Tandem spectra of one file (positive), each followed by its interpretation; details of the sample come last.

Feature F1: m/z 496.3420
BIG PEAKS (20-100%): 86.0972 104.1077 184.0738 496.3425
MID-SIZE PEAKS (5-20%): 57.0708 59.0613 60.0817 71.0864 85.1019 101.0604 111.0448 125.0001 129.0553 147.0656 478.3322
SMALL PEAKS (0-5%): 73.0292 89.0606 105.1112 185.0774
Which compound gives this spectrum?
LPC 16:0, C24H50NO7P, [M+H]+; lysophosphatidylcholine by its class-specific fragments. It comes off at 5.7 min.
Peaks: 496.3425: precursor; 478.3322: C24H49NO6P+; 147.0656: C6H11O4+; 129.0553: C6H9O3+; 125.0001: C2H6O4P+; 111.0448: C6H7O2+; 104.1077: C5H14NO+; 101.0604: C5H9O2+; 86.0972: C5H12N+; 85.1019: C6H13+; 71.0864: C5H11+; 60.0817: C3H10N+; 57.0708: C4H9+

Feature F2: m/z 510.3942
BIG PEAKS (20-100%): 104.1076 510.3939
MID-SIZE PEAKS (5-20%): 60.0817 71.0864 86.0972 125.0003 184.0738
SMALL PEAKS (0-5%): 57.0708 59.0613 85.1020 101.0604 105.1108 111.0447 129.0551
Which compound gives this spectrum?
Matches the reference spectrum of LPC O-18:0: C26H56NO6P, ion [M+H]+. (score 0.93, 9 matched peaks). It comes off at 5.7 min.
Peaks: 510.3939: precursor; 125.0003: C2H6O4P+; 104.1076: C5H14NO+; 86.0972: C5H12N+; 85.1020: C6H13+; 71.0864: C5H11+; 60.0817: C3H10N+; 57.0708: C4H9+

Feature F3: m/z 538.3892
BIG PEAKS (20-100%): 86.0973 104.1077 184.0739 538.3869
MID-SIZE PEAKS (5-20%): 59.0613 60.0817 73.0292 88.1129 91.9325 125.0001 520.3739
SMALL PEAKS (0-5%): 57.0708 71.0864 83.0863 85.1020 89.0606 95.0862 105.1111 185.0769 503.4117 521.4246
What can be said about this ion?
lysophosphatidylcholine; LPC 19:0; C27H56NO7P; [M+H]+. It comes off at 5.7 min.
Peaks: 538.3869: precursor; 125.0001: C2H6O4P+; 104.1077: C5H14NO+; 95.0862: C7H11+; 88.1129: C5H14N+; 86.0973: C5H12N+; 85.1020: C6H13+; 73.0292: C3H5O2+; 60.0817: C3H10N+

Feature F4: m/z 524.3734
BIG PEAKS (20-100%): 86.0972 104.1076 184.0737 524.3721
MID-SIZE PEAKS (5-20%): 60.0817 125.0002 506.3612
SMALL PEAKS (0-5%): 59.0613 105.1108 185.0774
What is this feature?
Lipid: LPC 18:0 (C26H54NO7P, [M+H]+). It comes off at 5.7 min.
Peaks: 524.3721: precursor; 506.3612: C26H53NO6P+; 125.0002: C2H6O4P+; 104.1076: C5H14NO+; 86.0972: C5H12N+; 60.0817: C3H10N+

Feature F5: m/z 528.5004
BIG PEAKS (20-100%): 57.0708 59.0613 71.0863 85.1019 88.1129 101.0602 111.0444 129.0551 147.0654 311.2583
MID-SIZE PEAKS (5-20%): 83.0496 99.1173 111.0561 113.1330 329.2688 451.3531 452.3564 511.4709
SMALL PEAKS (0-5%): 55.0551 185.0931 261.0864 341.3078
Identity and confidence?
Ion formula C32H66NO4+; adduct and structure open. It comes off at 5.8 min.
Peaks: 511.4709: C32H63O4+; 341.3078: C21H41O3+; 329.2688: C19H37O4+; 147.0654: C6H11O4+; 129.0551: C6H9O3+; 113.1330: C8H17+; 111.0444: C6H7O2+; 101.0602: C5H9O2+; 99.1173: C7H15+; 85.1019: C6H13+; 83.0496: C5H7O+; 71.0863: C5H11+; 57.0708: C4H9+; 55.0551: C4H7+

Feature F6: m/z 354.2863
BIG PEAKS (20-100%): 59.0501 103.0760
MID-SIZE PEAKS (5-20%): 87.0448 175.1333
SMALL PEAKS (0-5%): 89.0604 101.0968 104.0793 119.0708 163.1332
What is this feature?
Ion C17H40NO6+, likely [M+NH4]+ of C17H36O6; structure open. It comes off at 5.8 min.
Peaks: 175.1333: C9H19O3+; 103.0760: C5H11O2+; 87.0448: C4H7O2+; 59.0501: C3H7O+
Structure candidates for C17H36O6 [M+NH4]+, most likely first: CCCCOCCOCCOCOCCOCCOCCCC (0.42); other (0.58)

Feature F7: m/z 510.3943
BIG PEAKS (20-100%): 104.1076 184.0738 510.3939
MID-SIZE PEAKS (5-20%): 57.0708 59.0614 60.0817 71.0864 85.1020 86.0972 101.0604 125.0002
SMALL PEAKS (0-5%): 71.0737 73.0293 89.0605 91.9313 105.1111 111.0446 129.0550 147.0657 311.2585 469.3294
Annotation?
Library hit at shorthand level: LPC O-18:0 | C26H56NO6P | [M+H]+. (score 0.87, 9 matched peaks). It comes off at 5.9 min.
Peaks: 510.3939: precursor; 125.0002: C2H6O4P+; 104.1076: C5H14NO+; 86.0972: C5H12N+; 85.1020: C6H13+; 71.0864: C5H11+; 60.0817: C3H10N+; 57.0708: C4H9+

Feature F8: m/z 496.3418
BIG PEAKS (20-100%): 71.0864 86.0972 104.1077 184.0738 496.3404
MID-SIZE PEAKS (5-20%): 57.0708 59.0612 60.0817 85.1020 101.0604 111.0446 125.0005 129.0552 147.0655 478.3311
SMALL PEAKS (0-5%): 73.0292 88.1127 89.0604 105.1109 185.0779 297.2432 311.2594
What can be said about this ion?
LPC 16:0, C24H50NO7P, [M+H]+; lysophosphatidylcholine by its class-specific fragments. It comes off at 5.9 min.
Peaks: 496.3404: precursor; 478.3311: C24H49NO6P+; 311.2594: C19H35O3+; 147.0655: C6H11O4+; 129.0552: C6H9O3+; 125.0005: C2H6O4P+; 111.0446: C6H7O2+; 104.1077: C5H14NO+; 101.0604: C5H9O2+; 88.1127: C5H14N+; 86.0972: C5H12N+; 85.1020: C6H13+; 73.0292: C3H5O2+; 71.0864: C5H11+; 60.0817: C3H10N+; 57.0708: C4H9+

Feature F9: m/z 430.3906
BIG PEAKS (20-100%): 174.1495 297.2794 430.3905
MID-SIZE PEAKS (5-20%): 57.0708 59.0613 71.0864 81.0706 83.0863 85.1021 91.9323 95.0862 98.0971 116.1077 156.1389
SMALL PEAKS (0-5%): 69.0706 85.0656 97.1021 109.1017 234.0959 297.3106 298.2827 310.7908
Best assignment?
Ion C25H52NO4+, likely [M+H]+ of C25H51NO4; structure open. It comes off at 5.9 min.
Peaks: 430.3905: precursor; 297.2794: C19H37O2+; 174.1495: C9H20NO2+; 156.1389: C9H18NO+; 116.1077: C6H14NO+; 109.1017: C8H13+; 98.0971: C6H12N+; 97.1021: C7H13+; 95.0862: C7H11+; 85.1021: C6H13+; 85.0656: C5H9O+; 83.0863: C6H11+; 81.0706: C6H9+; 71.0864: C5H11+; 69.0706: C5H9+; 57.0708: C4H9+
Structure candidates for C25H51NO4 [M+H]+, most likely first: CCCCCCCCCCCCCCCC(=O)OC(C)CN(CC(C)O)CC(C)O (in silico) (0.19); other (0.81)

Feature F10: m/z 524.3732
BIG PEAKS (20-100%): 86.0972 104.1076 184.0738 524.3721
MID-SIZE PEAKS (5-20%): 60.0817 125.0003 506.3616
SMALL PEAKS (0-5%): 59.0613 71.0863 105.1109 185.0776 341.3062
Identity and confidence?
[M+H]+ of LPC 18:0, C26H54NO7P (rule-based lipid annotation). It comes off at 5.9 min.
Peaks: 524.3721: precursor; 506.3616: C26H53NO6P+; 125.0003: C2H6O4P+; 104.1076: C5H14NO+; 86.0972: C5H12N+; 60.0817: C3H10N+

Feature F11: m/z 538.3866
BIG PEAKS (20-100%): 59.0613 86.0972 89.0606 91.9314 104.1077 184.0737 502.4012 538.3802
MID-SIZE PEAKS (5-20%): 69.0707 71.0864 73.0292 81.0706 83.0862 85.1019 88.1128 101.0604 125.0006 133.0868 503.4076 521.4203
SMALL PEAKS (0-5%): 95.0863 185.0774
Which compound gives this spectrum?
lysophosphatidylcholine; LPC 19:0; C27H56NO7P; [M+H]+. It comes off at 5.9 min.
Peaks: 125.0006: C2H6O4P+; 104.1077: C5H14NO+; 101.0604: C5H9O2+; 95.0863: C7H11+; 88.1128: C5H14N+; 86.0972: C5H12N+; 85.1019: C6H13+; 83.0862: C6H11+; 81.0706: C6H9+; 73.0292: C3H5O2+; 71.0864: C5H11+; 69.0707: C5H9+

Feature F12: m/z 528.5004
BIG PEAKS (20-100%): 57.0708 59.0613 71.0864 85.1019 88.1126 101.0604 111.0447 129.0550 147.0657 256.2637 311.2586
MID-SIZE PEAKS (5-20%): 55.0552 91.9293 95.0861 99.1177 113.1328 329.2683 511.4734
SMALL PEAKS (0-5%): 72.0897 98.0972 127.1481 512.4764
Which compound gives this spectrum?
Ion formula C32H66NO4+; adduct and structure open. It comes off at 5.9 min.
Peaks: 511.4734: C32H63O4+; 329.2683: C19H37O4+; 256.2637: C16H34NO+; 147.0657: C6H11O4+; 129.0550: C6H9O3+; 113.1328: C8H17+; 111.0447: C6H7O2+; 101.0604: C5H9O2+; 99.1177: C7H15+; 95.0861: C7H11+; 85.1019: C6H13+; 71.0864: C5H11+; 57.0708: C4H9+; 55.0552: C4H7+

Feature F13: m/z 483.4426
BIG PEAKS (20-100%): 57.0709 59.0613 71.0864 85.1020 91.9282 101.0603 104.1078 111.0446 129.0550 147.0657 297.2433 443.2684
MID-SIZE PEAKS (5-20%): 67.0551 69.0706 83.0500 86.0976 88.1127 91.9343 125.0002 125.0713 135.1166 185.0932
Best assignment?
Ion C30H59O4+, likely [M+H]+ of C30H58O4; structure open. Class: Fatty Acyls. It comes off at 5.9 min.
Peaks: 297.2433: C18H33O3+; 147.0657: C6H11O4+; 135.1166: C10H15+; 129.0550: C6H9O3+; 111.0446: C6H7O2+; 101.0603: C5H9O2+; 85.1020: C6H13+; 83.0500: C5H7O+; 71.0864: C5H11+; 69.0706: C5H9+; 67.0551: C5H7+; 57.0709: C4H9+
Structure candidates for C30H58O4 [M+H]+, most likely first: bis(10-methylundecyl) hexanedioate, CC(C)CCCCCCCCCOC(=O)CCCCC(=O)OCCCCCCCCCC(C)C (0.24); didodecyl hexanedioate, CCCCCCCCCCCCOC(=O)CCCCC(=O)OCCCCCCCCCCCC (0.09); bis(2-ethyldecyl) hexanedioate, CCCCCCCCC(CC)COC(=O)CCCCC(=O)OCC(CC)CCCCCCCC (0.05); bis(2-butyloctyl) hexanedioate, CCCCCCC(CCCC)COC(=O)CCCCC(=O)OCC(CCCC)CCCCCC (0.04); other (0.58)

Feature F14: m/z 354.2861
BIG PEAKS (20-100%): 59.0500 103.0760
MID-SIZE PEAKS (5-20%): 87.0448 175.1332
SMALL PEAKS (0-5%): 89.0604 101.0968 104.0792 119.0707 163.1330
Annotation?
Ion C17H40NO6+, likely [M+NH4]+ of C17H36O6; structure open. It comes off at 6.0 min.
Peaks: 175.1332: C9H19O3+; 103.0760: C5H11O2+; 87.0448: C4H7O2+; 59.0500: C3H7O+
Structure candidates for C17H36O6 [M+NH4]+, most likely first: CCCCOCCOCCOCOCCOCCOCCCC (0.42); other (0.58)

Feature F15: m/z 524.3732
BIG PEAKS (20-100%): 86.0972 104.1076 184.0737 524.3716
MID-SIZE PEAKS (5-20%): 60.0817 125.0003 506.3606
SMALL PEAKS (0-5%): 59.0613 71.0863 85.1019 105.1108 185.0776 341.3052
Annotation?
Fragments are those of a lysophosphatidylcholine. Mass fits LPC 18:0, C26H54NO7P, as [M+H]+. It comes off at 6.0 min.
Peaks: 524.3716: precursor; 506.3606: C26H53NO6P+; 125.0003: C2H6O4P+; 104.1076: C5H14NO+; 86.0972: C5H12N+; 60.0817: C3H10N+

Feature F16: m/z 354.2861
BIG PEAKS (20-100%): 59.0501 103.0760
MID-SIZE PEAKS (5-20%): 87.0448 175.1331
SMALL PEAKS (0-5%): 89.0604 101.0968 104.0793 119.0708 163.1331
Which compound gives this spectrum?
Ion C17H40NO6+, likely [M+NH4]+ of C17H36O6; structure open. Class: Organooxygen compounds. It comes off at 6.1 min.
Peaks: 175.1331: C9H19O3+; 103.0760: C5H11O2+; 87.0448: C4H7O2+; 59.0501: C3H7O+
Structure candidates for C17H36O6 [M+NH4]+, most likely first: CCCCOCCOCCOCOCCOCCOCCCC (0.42); other (0.58)

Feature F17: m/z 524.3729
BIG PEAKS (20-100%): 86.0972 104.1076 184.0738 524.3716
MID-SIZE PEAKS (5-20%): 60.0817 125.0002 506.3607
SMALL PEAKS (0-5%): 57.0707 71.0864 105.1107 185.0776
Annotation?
[M+H]+ of LPC 18:0, C26H54NO7P (rule-based lipid annotation). It comes off at 6.1 min.
Peaks: 524.3716: precursor; 506.3607: C26H53NO6P+; 125.0002: C2H6O4P+; 104.1076: C5H14NO+; 86.0972: C5H12N+; 60.0817: C3H10N+

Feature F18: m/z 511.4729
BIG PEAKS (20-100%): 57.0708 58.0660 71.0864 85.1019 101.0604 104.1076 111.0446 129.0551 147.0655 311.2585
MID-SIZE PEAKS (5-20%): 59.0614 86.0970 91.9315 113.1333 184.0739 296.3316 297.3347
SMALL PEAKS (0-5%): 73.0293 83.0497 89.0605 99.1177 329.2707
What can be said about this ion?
Ion formula C32H63O4+; adduct and structure open. Class: Fatty Acyls. It comes off at 6.2 min.
Peaks: 311.2585: C19H35O3+; 147.0655: C6H11O4+; 129.0551: C6H9O3+; 113.1333: C8H17+; 111.0446: C6H7O2+; 101.0604: C5H9O2+; 99.1177: C7H15+; 85.1019: C6H13+; 71.0864: C5H11+; 57.0708: C4H9+

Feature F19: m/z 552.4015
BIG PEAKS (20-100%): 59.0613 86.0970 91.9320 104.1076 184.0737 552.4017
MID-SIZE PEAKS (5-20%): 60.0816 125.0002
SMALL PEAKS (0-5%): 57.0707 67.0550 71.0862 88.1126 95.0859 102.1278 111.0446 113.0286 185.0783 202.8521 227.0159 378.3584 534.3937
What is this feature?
Fragments are those of a lysophosphatidylcholine. Mass fits LPC 20:0, C28H58NO7P, as [M+H]+. It comes off at 6.2 min.
Peaks: 552.4017: precursor; 125.0002: C2H6O4P+; 104.1076: C5H14NO+; 88.1126: C5H14N+; 86.0970: C5H12N+; 60.0816: C3H10N+

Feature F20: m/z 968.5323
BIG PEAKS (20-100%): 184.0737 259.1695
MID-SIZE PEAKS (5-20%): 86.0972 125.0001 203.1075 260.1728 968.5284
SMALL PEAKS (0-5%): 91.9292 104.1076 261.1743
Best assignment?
Unknown. It comes off at 6.2 min.

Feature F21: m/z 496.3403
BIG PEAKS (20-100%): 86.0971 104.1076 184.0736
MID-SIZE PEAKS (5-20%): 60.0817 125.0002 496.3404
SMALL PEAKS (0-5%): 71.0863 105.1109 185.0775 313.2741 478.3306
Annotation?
Fragments are those of a lysophosphatidylcholine. Mass fits LPC 16:0, C24H50NO7P, as [M+H]+. It comes off at 6.2 min.
Peaks: 496.3404: precursor; 125.0002: C2H6O4P+; 104.1076: C5H14NO+; 86.0971: C5H12N+; 60.0817: C3H10N+

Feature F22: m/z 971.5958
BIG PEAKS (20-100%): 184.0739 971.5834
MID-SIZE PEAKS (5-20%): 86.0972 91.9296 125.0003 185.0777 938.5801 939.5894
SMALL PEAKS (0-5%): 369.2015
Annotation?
No annotation. It comes off at 6.2 min.

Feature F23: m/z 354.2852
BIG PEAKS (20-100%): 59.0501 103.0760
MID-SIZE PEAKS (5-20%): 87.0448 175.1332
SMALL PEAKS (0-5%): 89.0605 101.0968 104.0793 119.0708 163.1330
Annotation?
Ion C17H40NO6+, likely [M+NH4]+ of C17H36O6; structure open. Class: Organooxygen compounds. It comes off at 6.2 min.
Peaks: 175.1332: C9H19O3+; 103.0760: C5H11O2+; 87.0448: C4H7O2+; 59.0501: C3H7O+
Structure candidates for C17H36O6 [M+NH4]+, most likely first: CCCCOCCOCCOCOCCOCCOCCCC (0.42); other (0.58)

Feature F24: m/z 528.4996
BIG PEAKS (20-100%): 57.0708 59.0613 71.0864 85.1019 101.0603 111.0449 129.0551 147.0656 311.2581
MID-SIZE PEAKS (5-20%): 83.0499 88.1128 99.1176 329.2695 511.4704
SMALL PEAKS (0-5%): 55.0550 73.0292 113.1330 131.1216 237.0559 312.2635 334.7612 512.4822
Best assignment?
Ion C32H66NO4+, likely [M+NH4]+ of C32H62O4; structure open. It comes off at 6.3 min.
Peaks: 329.2695: C19H37O4+; 147.0656: C6H11O4+; 129.0551: C6H9O3+; 111.0449: C6H7O2+; 101.0603: C5H9O2+; 99.1176: C7H15+; 85.1019: C6H13+; 83.0499: C5H7O+; 71.0864: C5H11+; 57.0708: C4H9+; 55.0550: C4H7+
Structure candidates for C32H62O4 [M+NH4]+, most likely first: bis(11-methyldodecyl) hexanedioate, CC(C)CCCCCCCCCCOC(=O)CCCCC(=O)OCCCCCCCCCCC(C)C (0.23); ditridecyl hexanedioate, CCCCCCCCCCCCCOC(=O)CCCCC(=O)OCCCCCCCCCCCCC (0.06); bis(3-butylnonyl) hexanedioate, CCCCCCC(CCCC)CCOC(=O)CCCCC(=O)OCCC(CCCC)CCCCCC (0.05); other (0.66)

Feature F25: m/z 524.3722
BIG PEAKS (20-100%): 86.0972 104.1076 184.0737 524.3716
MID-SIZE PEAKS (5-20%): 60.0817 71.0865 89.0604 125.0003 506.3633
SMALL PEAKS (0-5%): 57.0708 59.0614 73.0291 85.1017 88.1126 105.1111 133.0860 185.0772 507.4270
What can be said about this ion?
LPC 18:0, C26H54NO7P, [M+H]+; lysophosphatidylcholine by its class-specific fragments. It comes off at 6.3 min.
Peaks: 524.3716: precursor; 506.3633: C26H53NO6P+; 125.0003: C2H6O4P+; 104.1076: C5H14NO+; 86.0972: C5H12N+; 71.0865: C5H11+; 60.0817: C3H10N+; 57.0708: C4H9+

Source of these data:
Organism: Homo sapiens
Instrument: Q-Exactive
Preparation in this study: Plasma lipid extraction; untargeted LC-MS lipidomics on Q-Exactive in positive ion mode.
Material: plasma
Clinical group: normal control
Method: positive mode LC-MS, Q-Exactive
Data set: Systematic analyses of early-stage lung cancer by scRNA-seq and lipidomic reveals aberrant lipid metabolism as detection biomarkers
